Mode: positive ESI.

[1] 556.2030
69.0343|171 = C4H5O+
81.0344|178 = C5H5O+
91.0549|186 = C7H7+
97.0290|182 = C5H5O2+
99.0446|348 = C5H7O2+
105.0704|897 = C8H9+
109.0291|174 = C6H5O2+
124.1126|237
127.0391|185 = C6H7O3+
133.1014|617 = C10H13+
153.0180|187 = C7H5O4+
161.0963|1000 = C11H13O+
163.1117|260 = C11H15O+
178.0502|281 = C9H8NO3+
179.1068|283 = C11H15O2+
189.0913|304 = C12H13O2+
206.0449|387 = C10H8NO4+
351.1427|260
Interpretation: The ion is C25H34NO13+. CE 27.5.

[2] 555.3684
55.0552|264 = C4H7+
67.0551|634 = C5H7+
69.0707|391 = C5H9+
79.0550|758 = C6H7+
81.0706|768 = C6H9+
91.0549|852 = C7H7+
93.0705|561 = C7H9+
95.0861|467 = C7H11+
97.0654|560 = C6H9O+
98.9847|268
105.0704|806 = C8H9+
107.0496|292 = C7H7O+
119.0859|457 = C9H11+
133.1015|410 = C10H13+
147.1169|311 = C11H15+
155.0104|349
275.2008|1000 = C18H27O2+
555.3696|524 = precursor
Interpretation: The ion is C34H51O6+. CE 27.5.

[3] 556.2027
55.0187|26
143.0728|23
144.0812|37
158.0966|32
168.0808|56 = C12H10N+
172.0755|44 = C11H10NO+
186.0916|206 = C12H12NO+
200.0708|54 = C12H10NO2+
214.0864|72 = C13H12NO2+
232.0969|820 = C13H14NO3+
394.1498|1000 = C19H24NO8+
556.2023|41 = precursor
Interpretation: The ion is C25H34NO13+. CE 27.5.

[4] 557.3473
55.0551|272 = C4H7+
67.0551|375 = C5H7+
69.0707|228 = C5H9+
79.0550|383 = C6H7+
81.0342|364 = C5H5O+
81.0706|425 = C6H9+
91.0548|389 = C7H7+
93.0704|287 = C7H9+
95.0497|187 = C6H7O+
95.0860|160 = C7H11+
105.0703|306 = C8H9+
107.0861|226 = C8H11+
119.0858|197 = C9H11+
131.0857|207 = C10H11+
145.1014|162 = C11H13+
291.1954|432 = C18H27O3+
539.3370|188 = C33H47O6+
557.3475|1000 = precursor
Interpretation: The ion is C33H49O7+. CE 27.5.

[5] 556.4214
57.0708|661 = C4H9+
70.0660|317
71.0863|371 = C5H11+
81.0706|393 = C6H9+
85.1017|229 = C6H13+
89.0604|499
93.0703|319 = C7H9+
95.0861|477 = C7H11+
133.0859|292
135.1169|297 = C10H15+
163.1119|445 = C11H15O+
227.1281|757 = C12H19O4+
256.2651|221
283.1534|491
283.2633|973 = C18H35O2+
300.2897|526 = C18H38NO2+
313.2737|1000 = C19H37O3+
521.3841|801 = C31H53O6+
Interpretation: The ion is C31H58NO7+. Class: Glycerolipids. CE 27.5.

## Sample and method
Organism listed for the study: Punica granatum
Instrument: Q Exactive
Project: Reference metabolome of Punica granatum, several tissues, redundant spectra removed
